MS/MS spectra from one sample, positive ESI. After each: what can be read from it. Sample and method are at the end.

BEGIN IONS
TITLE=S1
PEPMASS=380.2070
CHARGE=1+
275.1267 100 C16H19O4+ (loss of C4H11NO2)
380.2057 73 C20H30NO6+ precursor
85.0283 48 C4H5O2+
191.1061 15 C12H15O2+ (loss of C8H15NO4)
60.0812 13 C3H10N+
145.1013 10 C11H13+
173.0948 6 C12H13O+
276.1310 4
END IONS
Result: C20H30NO6+; most likely C20H29NO6 as [M+H]+. No structure assigned. Retention 16.7 min.
Candidates for C20H29NO6 [M+H]+, with the chance of each: CC(Cc1ccc(C(C)C(=O)O)cc1)C(=O)OC(CC(=O)[O-])C[N+](C)(C)C (in silico): 0.12; CC(Cc1ccc(C(C)C(=O)OC(CC(=O)[O-])C[N+](C)(C)C)cc1)C(=O)O (in silico): 0.06; none of these: 0.82

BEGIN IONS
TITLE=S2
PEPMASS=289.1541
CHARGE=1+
88.0393 100 C3H6NO2+
186.1270 82 C13H16N+ (loss of C3H5NO3)
130.0652 41 C9H8N+ (loss of C7H13NO3)
243.1479 41 C15H19N2O+ (loss of CH2O2)
271.1427 31 C16H19N2O2+ (loss of H2O)
98.0966 18 C6H12N+ (loss of C10H9NO3)
144.0998 16
42.0338 13 C2H4N+
169.0761 7 C11H9N2+ (loss of C5H12O3)
225.1383 7 C15H17N2+ (loss of CH2O2 + H2O)
187.1284 6
272.1442 6
204.9901 5
END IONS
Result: C16H21N2O3+; most likely C16H20N2O3 as [M+H]+. No structure assigned. Retention 16.8 min.
Candidates for C16H20N2O3 [M+H]+, with the chance of each: CC(C)CC(NCC(=O)c1c[nH]c2ccccc12)C(=O)O (in silico): 0.17; none of these: 0.83

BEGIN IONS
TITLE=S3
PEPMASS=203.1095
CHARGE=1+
55.0544 100 C4H7+ (loss of C6H12O2S)
61.0107 19 C2H5S+ (loss of C8H14O2)
97.1007 18 C7H13+ (loss of C3H6O2S)
81.0696 14 C6H9+ (loss of C4H10O2S)
83.0858 13 C6H11+ (loss of C4H8O2S)
125.0942 11
43.0182 9 C2H3O+ (loss of C8H16OS)
69.0710 8
73.0294 6
107.0854 5 C8H11+ (loss of C2H8O2S)
55.0181 5 C3H3O+ (loss of C7H16OS)
79.0539 5 C6H7+ (loss of C4H12O2S)
143.8568 4
67.0540 4 C5H7+ (loss of C5H12O2S)
END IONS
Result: Composition C10H19O2S+; not identified further. Retention 16.9 min.

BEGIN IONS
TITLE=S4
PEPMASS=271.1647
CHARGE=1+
130.0489 100 C5H8NO3+ (loss of C8H15NO)
84.0441 41 C4H6NO+ (loss of C9H17NO3)
55.0544 29 C4H7+
147.0757 22 C5H11N2O3+ (loss of C8H12O)
125.0952 22 C8H13O+ (loss of C5H10N2O3)
97.1003 18 C7H13+ (loss of C6H10N2O4)
101.0699 17 C4H9N2O+ (loss of C9H14O3)
129.0645 13
83.0850 12 C6H11+ (loss of C7H12N2O4)
83.0598 9 C4H7N2+ (loss of C9H16O4)
142.1221 7 C8H16NO+ (loss of C5H7NO3)
55.0177 6 C3H3O+
79.0536 5 C6H7+ (loss of C7H16N2O4)
END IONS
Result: C13H23N2O4+; most likely C13H22N2O4 as [M+H]+. No structure assigned. Retention 17.1 min.

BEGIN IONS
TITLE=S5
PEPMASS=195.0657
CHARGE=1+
139.0759 100 C8H11O2+ (loss of C2O2)
167.0697 95 C9H11O3+ (loss of CO)
195.0665 32 C10H11O4+ precursor
79.0538 23 C6H7+ (loss of C4H4O4)
93.0695 21 C7H9+ (loss of C3H2O4)
107.0857 14 C8H11+ (loss of C2O4)
43.0196 9
138.0638 9
77.0391 9 C6H5+ (loss of C4H6O4)
71.0607 7
57.0342 5 C3H5O+ (loss of C7H6O3)
110.0719 5
121.0640 5 C8H9O+ (loss of C2H2O3)
81.0311 4
END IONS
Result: Composition C10H11O4+; not identified further. Retention 17.3 min.

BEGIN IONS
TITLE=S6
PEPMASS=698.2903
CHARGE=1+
698.2877 100 C31H40N9O10+ precursor
680.2754 27 C31H38N9O9+ (loss of H2O)
324.1439 12
670.2926 8 C30H40N9O9+ (loss of CO)
681.2845 4 C31H39N9O9+•
611.2579 4 C28H35N8O8+ (loss of C3H5NO2)
110.0715 3 C5H8N3+
453.1895 3
296.1469 2
540.2159 2 C20H30N9O9+ (loss of C11H10O)
652.2784 2
662.2674 2 C31H36N9O8+ (loss of 2 H2O)
435.1757 2
522.2098 1
543.2213 1
653.2701 1
593.2517 1
END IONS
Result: C31H40N9O10+; most likely C31H39N9O10 as [M+H]+. No structure assigned. Class: Carboxylic acids and derivatives. Retention 17.8 min.
Candidates for C31H39N9O10 [M+H]+, with the chance of each: CC1NC(=O)C(CO)NC(=O)C(Cc2cnc[nH]2)NC(=O)C(Cc2c[nH]c3ccccc23)NC(=O)C(CCC(=O)O)NC(=O)C(CO)NC1=O (in silico): 0.05; CC1NC(=O)C(CO)NC(=O)C(CCC(=O)O)NC(=O)C(Cc2c[nH]c3ccccc23)NC(=O)C(Cc2cnc[nH]2)NC(=O)C(CO)NC1=O (in silico): 0.05; none of these: 0.90

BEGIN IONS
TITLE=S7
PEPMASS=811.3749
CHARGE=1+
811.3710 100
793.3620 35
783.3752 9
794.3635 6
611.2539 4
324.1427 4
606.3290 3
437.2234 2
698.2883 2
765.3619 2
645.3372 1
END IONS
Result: Unknown. Retention 17.8 min.

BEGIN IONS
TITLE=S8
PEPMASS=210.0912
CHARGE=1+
210.0897 100 C14H12NO+ precursor
182.0957 90 C13H12N+ (loss of CO)
180.0799 65 C13H10N+ (loss of CH2O)
181.0858 13
167.0721 5
165.0701 4 C13H9+ (loss of CH3NO)
END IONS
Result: C14H12NO+; most likely C14H11NO as [M+H]+. No structure assigned. Retention 18.2 min.
Candidates for C14H11NO [M+H]+, with the chance of each: 9,10-dihydroacridine-9-carbaldehyde, O=CC1c2ccccc2Nc2ccccc21: 0.13; 6,11-dihydrobenzo[b][1]benzazepin-5-one, O=C1Cc2ccccc2Nc2ccccc21: 0.03; none of these: 0.84

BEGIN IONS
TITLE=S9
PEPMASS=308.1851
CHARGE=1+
85.0284 100 C4H5O2+
249.1111 23 C14H17O4+ (loss of C3H9N)
147.0797 21 C10H11O+ (loss of C7H15NO3)
165.0899 21 C10H13O2+ (loss of C7H13NO2)
308.1839 11 C17H26NO4+ precursor
123.0438 4 C7H7O2+ (loss of C10H19NO2)
60.0811 4 C3H10N+
END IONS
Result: Composition C17H26NO4+; not identified further. Retention 18.3 min.

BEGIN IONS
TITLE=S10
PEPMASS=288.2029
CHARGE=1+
85.0278 100 C4H5O2+
288.2044 98 C12H26N5O3+ precursor
175.1179 88 C6H15N4O2+ (loss of C6H11NO)
86.0969 87 C5H12N+
158.0916 58 C6H12N3O2+ (loss of C6H14N2O)
156.1122 44 C7H14N3O+ (loss of C5H12N2O2)
271.1759 37 C12H23N4O3+ (loss of NH3)
70.0647 30 C4H8N+
116.0694 29
60.0551 22
198.1840 16
172.8660 15
185.8635 15
60.0819 13
224.1093 11
130.0975 10 C5H12N3O+ (loss of C7H14N2O2)
166.8733 8
114.9470 8
104.1081 7
188.1488 6
198.8672 6
213.1266 6
246.9654 6
125.0235 6 C6H5O3+ (loss of C6H21N5)
232.0653 6
165.8682 6
176.1175 5 C10H14N3+ (loss of C2H12N2O3)
128.1159 5
END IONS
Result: Level 4: C12H25N5O3 | [M+H]+. Retention 18.5 min.

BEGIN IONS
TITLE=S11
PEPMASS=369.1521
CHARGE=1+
193.1188 100 C10H18NaO2+ (loss of C6H8O6)
369.1512 94 C16H26NaO8+ precursor
199.0201 19 C6H8NaO6+ (loss of C10H18O2)
194.1220 6
217.0316 6 C6H10NaO7+ (loss of C10H16O)
181.0112 4 C6H6NaO5+ (loss of C10H20O3)
END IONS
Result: C16H26NaO8+; most likely C16H26O8 as [M+Na]+. No structure assigned. Retention 19.0 min.

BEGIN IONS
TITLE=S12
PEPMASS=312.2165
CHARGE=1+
85.0283 100 C4H5O2+
312.2151 34 C17H30NO4+ precursor
123.1165 20 C9H15+ (loss of C8H15NO4)
151.1115 19 C10H15O+ (loss of C7H15NO3)
95.0852 17 C7H11+
253.1394 15
86.0319 7
60.0808 7 C3H10N+
93.0699 6 C7H9+
81.0698 6 C6H9+
END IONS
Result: Composition C17H30NO4+; not identified further. Retention 19.1 min.

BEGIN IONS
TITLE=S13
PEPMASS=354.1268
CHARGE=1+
354.1255 100 C19H20N3O2S+ precursor
253.0780 52 C15H13N2S+ (loss of C4H7NO2)
84.0805 14 C5H10N+
210.0355 12
279.0949 8 C17H15N2S+ (loss of C2H5NO2)
221.1052 6
254.0799 3
END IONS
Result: C19H20N3O2S+; most likely C19H19N3O2S as [M+H]+. No structure assigned. Retention 19.7 min.
Candidates for C19H19N3O2S [M+H]+, with the chance of each: O=C(O)CN1CCN(C2=Nc3ccccc3Sc3ccccc32)CC1 (in silico): 0.20; none of these: 0.80

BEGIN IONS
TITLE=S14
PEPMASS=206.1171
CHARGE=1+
160.1113 100 C11H14N+ (loss of CH2O2)
120.0802 20 C8H10N+ (loss of C4H6O2)
103.0546 15 C8H7+ (loss of C4H9NO2)
107.0478 8
58.0649 7 C3H8N+ (loss of C9H8O2)
91.0539 6 C7H7+ (loss of C5H9NO2)
128.0617 5
143.0853 5 C11H11+ (loss of CH5NO2)
77.0375 5 C6H5+ (loss of C6H11NO2)
79.0534 5 C6H7+ (loss of C6H9NO2)
206.1153 4 C12H16NO2+ precursor
END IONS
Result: Composition C12H16NO2+; not identified further. Class: Carboxylic acids and derivatives. Retention 19.8 min.

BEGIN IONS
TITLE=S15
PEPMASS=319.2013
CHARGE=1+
206.1165 100 C12H16NO2+ (loss of C6H11NO)
126.1268 63 C8H16N+ (loss of C10H11NO3)
319.2002 22 C18H27N2O3+ precursor
160.1131 21
70.0662 6
86.0966 5 C5H12N+
84.0799 4 C5H10N+
216.1374 4 C14H18NO+ (loss of C4H9NO2)
END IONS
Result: C18H27N2O3+; most likely C18H26N2O3 as [M+H]+. No structure assigned. Retention 19.8 min.

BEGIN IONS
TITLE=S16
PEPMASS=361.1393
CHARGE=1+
273.1222 100 C15H17N2O3+ (loss of C3H4O3)
301.1170 65 C16H17N2O4+ (loss of C2H4O2)
255.1109 37 C15H15N2O2+ (loss of C3H6O4)
283.1059 36 C16H15N2O3+ (loss of C2H6O3)
361.1376 30 C18H21N2O6+ precursor
333.1424 20 C17H21N2O5+ (loss of CO)
178.0867 12 C10H12NO2+ (loss of C8H9NO4)
297.1214 8 C17H17N2O3+ (loss of CH2O2 + H2O)
315.1350 8
227.1173 7 C14H15N2O+ (loss of C4H6O5)
213.0974 6
241.0967 6 C14H13N2O2+ (loss of C4H8O4)
134.0576 5
325.1152 5
271.1082 5 C15H15N2O3+ (loss of C3H6O3)
185.1093 4
214.1079 4 C10H16NO4+ (loss of C8H5NO2)
170.0791 4
152.0702 4 C8H10NO2+
302.1177 4
END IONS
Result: C18H21N2O6+; most likely C18H20N2O6 as [M+H]+. No structure assigned. Retention 20.1 min.
Candidates for C18H20N2O6 [M+H]+, with the chance of each: CC1=C(CCC(=O)O)C(=Cc2[nH]c(C=O)c(C)c2CCC(=O)O)NC1=O (in silico): 0.09; Cc1c(-c2[nH]c(C=O)c(CCC(=O)O)c2C)[nH]c(C=O)c1CCC(=O)O (in silico): 0.03; Cc1c(C=O)[nH]c(-c2[nH]c(C=O)c(C)c2CCC(=O)O)c1CCC(=O)O (in silico): 0.03; none of these: 0.85

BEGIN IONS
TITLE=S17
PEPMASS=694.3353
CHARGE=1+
694.3328 100 C38H44N7O6+ precursor
579.2693 41 C33H35N6O4+ (loss of C5H9NO2)
285.1328 29
432.2003 15 C24H26N5O3+
110.0712 10 C5H8N3+
580.2751 7
414.1928 6
257.1375 5 C13H21O5+
676.3201 5 C38H42N7O5+ (loss of H2O)
295.1414 4
116.0701 3 C5H10NO2+
551.2734 3 C32H35N6O3+ (loss of C6H9NO3)
442.2130 3
286.1360 2
END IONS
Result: C38H44N7O6+; most likely C38H43N7O6 as [M+H]+. No structure assigned. Class: Polypeptides. Retention 20.9 min.

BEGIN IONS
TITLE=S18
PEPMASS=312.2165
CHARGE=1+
85.0284 100 C4H5O2+
60.0810 18 C3H10N+
312.2152 18 C17H30NO4+ precursor
109.1010 12 C8H13+
151.1107 4 C10H15O+ (loss of C7H15NO3)
END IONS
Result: Composition C17H30NO4+; not identified further. Class: Fatty Acyls. Retention 21.0 min.

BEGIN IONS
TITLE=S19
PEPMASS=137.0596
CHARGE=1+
69.0338 100 C4H5O+ (loss of C4H4O)
81.0700 90 C6H9+ (loss of C2O2)
79.0544 72 C6H7+ (loss of C2H2O2)
53.0386 43 C4H5+ (loss of C4H4O2)
109.0640 39 C7H9O+ (loss of CO)
91.0538 32 C7H7+ (loss of CH2O2)
67.0544 22 C5H7+ (loss of C3H2O2)
65.0393 21 C5H5+ (loss of C3H4O2)
41.0385 21 C3H5+ (loss of C5H4O2)
43.0187 15 C2H3O+ (loss of C6H6O)
137.0572 14
77.0377 11 C6H5+ (loss of C2H4O2)
94.0416 9
43.0294 9
118.9180 8
88.9639 7
119.0464 7
117.0574 7
55.0174 6 C3H3O+ (loss of C5H6O)
95.0590 6
72.9365 6
130.0675 6
107.0496 5 C7H7O+ (loss of CH2O)
81.0342 4 C5H5O+ (loss of C3H4O)
END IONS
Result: Composition C8H9O2+; not identified further. Retention 21.0 min.

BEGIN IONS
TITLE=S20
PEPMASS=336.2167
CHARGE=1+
85.0283 100 C4H5O2+
336.2151 24 C19H30NO4+ precursor
147.1165 23 C11H15+ (loss of C8H15NO4)
157.0495 9 C7H9O4+ (loss of C12H21N)
277.1411 8
105.0696 6 C8H9+
175.1102 6
60.0812 5 C3H10N+
END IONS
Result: Composition C19H30NO4+; not identified further. Retention 21.4 min.

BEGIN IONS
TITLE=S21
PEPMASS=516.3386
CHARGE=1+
86.0958 100 C5H12N+
284.1958 51 C14H26N3O3+
233.1488 47 C10H21N2O4+
215.1375 35
171.1109 29
385.2434 22 C18H33N4O5+ (loss of C6H13NO2)
328.2185 21 C11H30N5O6+ (loss of C13H16O)
498.3251 21 C24H44N5O6+ (loss of H2O)
143.1172 20 C7H15N2O+
239.1729 15 C11H21N5O+•
346.2303 14
187.1452 11
367.2323 9 C18H31N4O4+ (loss of C6H15NO3)
357.2429 8
340.2125 8 C18H30NO5+ (loss of C6H16N4O2)
136.0747 8 C8H10NO+
393.1828 6
496.2587 5
240.1797 5
386.2456 5
472.7507 5
397.1203 5
272.1593 5 C12H22N3O4+
257.1899 5 C18H25O+
294.0457 4
498.1337 4
END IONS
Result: C24H46N5O7+; most likely C24H45N5O7 as [M+H]+. No structure assigned. Class: Carboxylic acids and derivatives. Retention 21.5 min.

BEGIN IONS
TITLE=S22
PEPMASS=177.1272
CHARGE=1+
117.0699 100 C9H9+ (loss of C3H8O)
55.0544 19 C4H7+ (loss of C8H10O)
91.0539 17 C7H7+ (loss of C5H10O)
159.1157 14 C12H15+ (loss of H2O)
105.0696 13 C8H9+ (loss of C4H8O)
119.0855 13 C9H11+ (loss of C3H6O)
115.0541 10 C9H7+ (loss of C3H10O)
131.0856 9 C10H11+ (loss of C2H6O)
129.0705 5 C10H9+ (loss of C2H8O)
END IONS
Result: Composition C12H17O+; not identified further. Retention 21.9 min.

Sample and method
Source: Homo sapiens
MS platform: 6545 Q-TOF LC/MS
Study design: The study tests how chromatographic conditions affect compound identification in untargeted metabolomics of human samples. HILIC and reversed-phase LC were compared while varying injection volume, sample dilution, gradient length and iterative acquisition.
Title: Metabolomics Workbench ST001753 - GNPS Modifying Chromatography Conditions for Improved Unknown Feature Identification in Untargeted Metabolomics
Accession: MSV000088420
